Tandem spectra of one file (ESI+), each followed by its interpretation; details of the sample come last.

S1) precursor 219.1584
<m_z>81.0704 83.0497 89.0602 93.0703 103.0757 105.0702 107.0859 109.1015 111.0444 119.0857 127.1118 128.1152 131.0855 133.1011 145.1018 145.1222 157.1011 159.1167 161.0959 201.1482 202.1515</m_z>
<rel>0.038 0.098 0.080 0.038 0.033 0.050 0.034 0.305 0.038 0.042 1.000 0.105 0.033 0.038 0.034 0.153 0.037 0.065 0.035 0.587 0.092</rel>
<ann>"" "C5H7O+ (loss of C6H16O3)" "C4H9O2+ (loss of C7H14O2)" "" "" "C8H9+ (loss of C3H14O4)" "" "C8H13+ (loss of C3H10O4)" "" "C9H11+ (loss of C2H12O4)" "C8H15O+ (loss of C3H8O3)" "" "" "" "" "C8H17O2+ (loss of C3H6O2)" "" "" "" "C11H21O3+ (loss of H2O)" ""</ann>
Call: Ion C11H23O4+, likely [M+H]+ of C11H22O4; structure open. Estimated probability 0.99. It comes off at 3.8 min.

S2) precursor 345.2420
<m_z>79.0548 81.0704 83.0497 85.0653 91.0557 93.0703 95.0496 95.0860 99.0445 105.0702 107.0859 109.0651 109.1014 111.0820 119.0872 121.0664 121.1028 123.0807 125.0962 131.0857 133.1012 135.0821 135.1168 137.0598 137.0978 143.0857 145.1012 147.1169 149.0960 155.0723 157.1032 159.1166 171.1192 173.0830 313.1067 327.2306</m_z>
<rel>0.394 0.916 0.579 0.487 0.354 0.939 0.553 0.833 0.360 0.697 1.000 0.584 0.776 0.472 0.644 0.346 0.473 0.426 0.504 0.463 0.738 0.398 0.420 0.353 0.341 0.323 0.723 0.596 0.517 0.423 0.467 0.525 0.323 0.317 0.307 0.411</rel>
<ann>"C6H7+" "C6H9+" "C5H7O+" "C5H9O+" "" "C7H9+" "C6H7O+" "C7H11+" "C5H7O2+" "C8H9+" "C8H11+" "C7H9O+" "C8H13+" "" "" "" "" "" "C8H13O+" "C10H11+" "C10H13+" "" "C10H15+" "C8H9O2+" "" "C11H11+" "C11H13+" "C11H15+ (loss of C11H18O3)" "C10H13O+ (loss of C12H20O2)" "" "" "C12H15+ (loss of C10H18O3)" "" "" "" ""</ann>
Call: The ion is C22H33O3+. Estimated probability 1.00. It comes off at 3.8 min.

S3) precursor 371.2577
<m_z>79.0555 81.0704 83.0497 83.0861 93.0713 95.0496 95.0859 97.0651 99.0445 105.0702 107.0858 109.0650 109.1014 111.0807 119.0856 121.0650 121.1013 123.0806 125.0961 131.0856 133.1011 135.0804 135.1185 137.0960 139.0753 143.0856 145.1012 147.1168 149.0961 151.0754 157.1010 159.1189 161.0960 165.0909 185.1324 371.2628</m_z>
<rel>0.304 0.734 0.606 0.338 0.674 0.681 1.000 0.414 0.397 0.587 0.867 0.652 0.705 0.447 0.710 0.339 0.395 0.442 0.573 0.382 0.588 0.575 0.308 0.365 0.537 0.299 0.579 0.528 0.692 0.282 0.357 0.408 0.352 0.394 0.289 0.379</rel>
<ann>"" "C6H9+" "C5H7O+" "C6H11+" "" "C6H7O+" "C7H11+" "C6H9O+" "C5H7O2+" "C8H9+" "C8H11+" "C7H9O+" "C8H13+" "C7H11O+" "C9H11+" "C8H9O+" "C9H13+" "" "C8H13O+" "C10H11+" "C10H13+" "C9H11O+" "" "C9H13O+" "C8H11O2+" "C11H11+" "C11H13+" "C11H15+" "C10H13O+" "C9H11O2+" "C12H13+" "" "C11H13O+" "C10H13O2+" "C14H17+ (loss of C10H18O3)" ""</ann>
Call: Ion C24H35O3+, likely [M+H]+ of C24H34O3; structure open. Estimated probability 0.84. It comes off at 3.9 min.

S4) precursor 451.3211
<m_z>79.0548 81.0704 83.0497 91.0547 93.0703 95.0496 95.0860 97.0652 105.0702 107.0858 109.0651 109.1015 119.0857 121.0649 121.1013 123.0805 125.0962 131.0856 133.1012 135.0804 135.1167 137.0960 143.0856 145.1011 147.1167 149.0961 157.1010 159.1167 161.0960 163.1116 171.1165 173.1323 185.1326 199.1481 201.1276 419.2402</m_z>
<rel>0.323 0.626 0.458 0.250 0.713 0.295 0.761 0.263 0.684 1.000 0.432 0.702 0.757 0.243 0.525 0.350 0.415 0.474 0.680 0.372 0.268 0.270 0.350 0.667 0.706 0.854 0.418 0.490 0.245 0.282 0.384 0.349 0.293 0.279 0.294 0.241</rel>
<ann>"C6H7+" "C6H9+" "C5H7O+" "C7H7+" "C7H9+" "" "C7H11+" "" "C8H9+" "C8H11+" "C7H9O+" "C8H13+" "C9H11+" "C8H9O+" "C9H13+" "" "" "C10H11+" "C10H13+" "C9H11O+" "C10H15+" "C9H13O+" "C11H11+" "C11H13+" "C11H15+" "C10H13O+" "C12H13+" "C12H15+" "C11H13O+" "C11H15O+" "C13H15+" "C13H17+" "" "C15H19+" "" ""</ann>
Call: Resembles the [M+H]+ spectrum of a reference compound (CC1(C(=O)O)CCC2(C)CCC3(C)C(=C2C1)CC(=O)C1C2(C)CCC(=O)C(C)(C)C2CCC13C, m/z 469.3312); the precursor differs by -H2O. 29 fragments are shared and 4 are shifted. Ion formula C30H43O3+. Reads as water lost: an anhydro form, or an in-source dehydration ion of the same compound. The link is tentative. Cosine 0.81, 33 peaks. It comes off at 3.9 min.

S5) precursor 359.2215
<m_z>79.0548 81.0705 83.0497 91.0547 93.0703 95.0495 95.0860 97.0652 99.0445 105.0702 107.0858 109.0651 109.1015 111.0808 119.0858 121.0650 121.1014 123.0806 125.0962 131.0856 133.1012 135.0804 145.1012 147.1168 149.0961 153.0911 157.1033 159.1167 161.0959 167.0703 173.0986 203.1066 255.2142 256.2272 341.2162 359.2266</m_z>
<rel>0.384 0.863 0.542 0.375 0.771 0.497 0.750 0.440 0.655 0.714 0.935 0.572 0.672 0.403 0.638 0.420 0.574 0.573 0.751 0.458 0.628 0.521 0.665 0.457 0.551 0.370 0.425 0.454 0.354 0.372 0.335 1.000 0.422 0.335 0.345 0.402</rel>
<ann>"C6H7+" "C6H9+" "C5H7O+" "C7H7+" "C7H9+" "C6H7O+" "C7H11+" "C6H9O+" "C5H7O2+" "C8H9+" "C8H11+" "C7H9O+" "C8H13+" "C7H11O+" "C9H11+" "C8H9O+" "C9H13+" "" "C8H13O+" "C10H11+" "C10H13+" "C9H11O+" "C11H13+" "C11H15+" "C10H13O+" "C9H13O2+" "" "C12H15+" "C11H13O+ (loss of C11H18O3)" "C9H11O3+ (loss of C13H20O)" "" "C13H15O2+ (loss of C9H16O2)" "" "" "" ""</ann>
Call: Ion C22H31O4+, likely [M+H]+ of C22H30O4; structure open. Estimated probability 0.85. It comes off at 3.9 min.
Structure candidates for C22H30O4 [M+H]+, most likely first: Ferutinin, CC1=CCC2(C)CCC(O)(C(C)C)C2C(OC(=O)c2ccc(O)cc2)C1, p=27%; not listed, p=73%

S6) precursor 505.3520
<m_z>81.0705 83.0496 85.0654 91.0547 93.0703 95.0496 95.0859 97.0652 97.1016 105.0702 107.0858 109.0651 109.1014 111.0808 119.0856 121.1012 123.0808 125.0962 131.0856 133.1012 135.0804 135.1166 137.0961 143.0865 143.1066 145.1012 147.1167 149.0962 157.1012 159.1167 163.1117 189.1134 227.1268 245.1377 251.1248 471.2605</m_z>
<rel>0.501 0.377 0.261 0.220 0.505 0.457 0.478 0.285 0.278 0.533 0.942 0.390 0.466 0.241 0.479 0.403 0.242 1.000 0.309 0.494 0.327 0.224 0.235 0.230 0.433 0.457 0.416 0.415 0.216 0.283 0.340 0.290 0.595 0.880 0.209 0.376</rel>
<ann>"C6H9+" "C5H7O+" "C5H9O+" "C7H7+" "C7H9+" "C6H7O+" "C7H11+" "C6H9O+" "C7H13+" "C8H9+" "C8H11+" "C7H9O+" "C8H13+" "C7H11O+" "C9H11+" "C9H13+" "" "C8H13O+" "C10H11+" "C10H13+" "C9H11O+" "C10H15+" "C9H13O+" "C11H11+" "C8H15O2+" "C11H13+" "C11H15+" "C10H13O+" "C12H13+" "C12H15+" "C11H15O+" "" "" "C12H21O5+" "" ""</ann>
Call: The ion is C30H49O6+. Estimated probability 0.99. It comes off at 4.0 min.

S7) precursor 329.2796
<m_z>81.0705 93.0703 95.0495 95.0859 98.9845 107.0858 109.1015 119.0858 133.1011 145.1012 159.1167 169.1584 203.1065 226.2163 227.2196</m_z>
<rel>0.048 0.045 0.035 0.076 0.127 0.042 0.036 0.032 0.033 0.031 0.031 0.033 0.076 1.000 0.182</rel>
<ann>"C6H9+" "C7H9+" "" "C7H11+" "" "C8H11+" "" "" "" "" "" "" "" "C14H28NO+ (loss of C4H9NO2)" ""</ann>
Call: The ion is C18H37N2O3+. Estimated probability 0.99. It comes off at 4.0 min.
Structure candidates for C18H37N2O3 [M]+, most likely first: carboxymethyl-dimethyl-[3-(undecanoylamino)propyl]azanium, CCCCCCCCCCC(=O)NCCC[N+](C)(C)CC(=O)O, p=30%; not listed, p=70%

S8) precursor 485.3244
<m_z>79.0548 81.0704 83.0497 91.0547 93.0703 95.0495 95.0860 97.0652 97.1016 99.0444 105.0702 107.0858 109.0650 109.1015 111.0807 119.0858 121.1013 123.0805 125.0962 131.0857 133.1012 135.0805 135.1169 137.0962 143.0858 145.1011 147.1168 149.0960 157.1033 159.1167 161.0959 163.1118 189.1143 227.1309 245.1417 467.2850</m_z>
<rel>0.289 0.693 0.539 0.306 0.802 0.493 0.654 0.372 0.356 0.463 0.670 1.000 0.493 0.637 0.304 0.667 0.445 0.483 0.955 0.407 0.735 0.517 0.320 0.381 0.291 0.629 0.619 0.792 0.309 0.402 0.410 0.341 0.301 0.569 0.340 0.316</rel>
<ann>"C6H7+" "C6H9+" "C5H7O+" "C7H7+" "C7H9+" "C6H7O+" "C7H11+" "C6H9O+" "C7H13+" "C5H7O2+" "C8H9+" "C8H11+" "C7H9O+" "C8H13+" "C7H11O+" "C9H11+" "C9H13+" "" "C8H13O+" "C10H11+" "C10H13+" "C9H11O+" "C10H15+" "C9H13O+" "C11H11+" "C11H13+" "C11H15+" "C10H13O+" "" "C12H15+" "C11H13O+" "C11H15O+" "" "" "" ""</ann>
Call: The ion is C30H45O5+. Estimated probability 1.00. It comes off at 4.2 min.

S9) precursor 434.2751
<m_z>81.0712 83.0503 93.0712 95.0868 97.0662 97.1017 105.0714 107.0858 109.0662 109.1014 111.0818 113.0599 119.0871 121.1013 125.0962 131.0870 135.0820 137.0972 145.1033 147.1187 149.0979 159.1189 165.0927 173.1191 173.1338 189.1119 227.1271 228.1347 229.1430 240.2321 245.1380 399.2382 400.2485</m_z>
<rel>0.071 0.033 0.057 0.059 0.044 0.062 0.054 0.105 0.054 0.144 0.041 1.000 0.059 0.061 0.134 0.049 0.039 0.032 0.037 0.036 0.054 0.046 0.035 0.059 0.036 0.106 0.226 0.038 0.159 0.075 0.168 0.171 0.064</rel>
<ann>"" "" "" "" "" "C7H13+" "" "C8H11+" "" "C8H13+" "" "C6H9O2+" "" "C9H13+" "C8H13O+" "" "" "" "" "" "" "" "" "" "" "C9H17O4+" "C12H19O4+" "" "C12H21O4+" "C15H30NO+ (loss of C6H10O7)" "C12H21O5+ (loss of C9H19NO3)" "C21H35O7+ (loss of H2O + NH3)" ""</ann>
Call: Ion C21H40NO8+, likely [M+NH4]+ of C21H36O8; structure open. Estimated probability 0.91. It comes off at 4.3 min.

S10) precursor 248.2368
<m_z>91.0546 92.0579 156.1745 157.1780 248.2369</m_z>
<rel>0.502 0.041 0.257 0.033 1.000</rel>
<ann>"C7H7+ (loss of C10H23N)" "" "C10H22N+ (loss of C7H8)" "" "C17H30N+ precursor"</ann>
Call: The ion is C17H30N+. Likely class: Benzene and substituted derivatives. Estimated probability 1.00. It comes off at 4.4 min.

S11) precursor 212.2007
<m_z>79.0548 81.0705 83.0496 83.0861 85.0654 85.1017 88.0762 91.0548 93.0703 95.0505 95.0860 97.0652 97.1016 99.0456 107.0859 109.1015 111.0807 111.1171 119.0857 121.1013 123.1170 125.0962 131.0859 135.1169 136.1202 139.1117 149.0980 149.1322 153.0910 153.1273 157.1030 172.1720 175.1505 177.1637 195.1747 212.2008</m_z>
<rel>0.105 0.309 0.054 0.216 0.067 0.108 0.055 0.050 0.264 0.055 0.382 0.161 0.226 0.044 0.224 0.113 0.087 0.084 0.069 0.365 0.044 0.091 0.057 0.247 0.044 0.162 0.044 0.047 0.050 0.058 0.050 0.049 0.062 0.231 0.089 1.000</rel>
<ann>"C6H7+ (loss of C7H19NO)" "C6H9+ (loss of C7H17NO)" "C5H7O+ (loss of C8H19N)" "C6H11+ (loss of C7H15NO)" "C5H9O+ (loss of C8H17N)" "C6H13+ (loss of C7H13NO)" "C4H10NO+ (loss of C9H16)" "C7H7+ (loss of C6H19NO)" "C7H9+ (loss of C6H17NO)" "" "C7H11+ (loss of C6H15NO)" "C6H9O+ (loss of C7H17N)" "C7H13+ (loss of C6H13NO)" "" "C8H11+ (loss of C5H15NO)" "C8H13+ (loss of C5H13NO)" "C7H11O+ (loss of C6H15N)" "C8H15+ (loss of C5H11NO)" "" "" "C9H15+ (loss of C4H11NO)" "C8H13O+ (loss of C5H13N)" "" "C10H15+ (loss of C3H11NO)" "" "C9H15O+ (loss of C4H11N)" "" "C11H17+ (loss of C2H9NO)" "" "C10H17O+ (loss of C3H9N)" "" "" "" "C13H21+ (loss of H2O + NH3)" "C13H23O+ (loss of NH3)" "C13H26NO+ precursor"</ann>
Call: The ion is C13H26NO+. Estimated probability 0.99. It comes off at 4.4 min.

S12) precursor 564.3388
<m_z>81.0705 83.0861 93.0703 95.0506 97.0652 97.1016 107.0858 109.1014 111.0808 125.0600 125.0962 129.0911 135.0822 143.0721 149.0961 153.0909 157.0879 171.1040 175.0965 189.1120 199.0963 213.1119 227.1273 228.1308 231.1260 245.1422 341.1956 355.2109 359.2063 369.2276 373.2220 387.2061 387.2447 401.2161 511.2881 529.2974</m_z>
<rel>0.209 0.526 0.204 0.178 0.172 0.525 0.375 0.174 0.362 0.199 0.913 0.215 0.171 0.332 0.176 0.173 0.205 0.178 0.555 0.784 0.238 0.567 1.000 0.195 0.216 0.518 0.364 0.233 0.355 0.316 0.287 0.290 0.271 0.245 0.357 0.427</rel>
<ann>"C6H9+" "C6H11+" "C7H9+" "" "C6H9O+" "C7H13+" "C8H11+" "C8H13+" "C7H11O+" "C7H9O2+" "C8H13O+" "C7H13O2+" "" "" "C10H13O+" "C9H13O2+" "C11H11N+•" "C12H13N+•" "C8H15O4+" "C9H17O4+" "C10H15O4+" "C11H17O4+" "C12H19O4+" "" "C14H17NO2+•" "C15H19NO2+•" "C18H29O6+" "C19H31O6+" "C18H31O7+" "C20H33O6+ (loss of C7H17NO5)" "C19H33O7+ (loss of C8H17NO4)" "" "" "C20H33O8+ (loss of C7H17NO3)" "" ""</ann>
Call: The ion is C27H50NO11+. Estimated probability 1.00. It comes off at 4.5 min.

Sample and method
Listed for the study as a whole: Homo sapiens, environmental samples
Instrument: Orbitrap (Q-Exactive)
Study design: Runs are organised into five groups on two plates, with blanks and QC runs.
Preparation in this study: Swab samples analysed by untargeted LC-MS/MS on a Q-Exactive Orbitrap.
Material: swab
Repository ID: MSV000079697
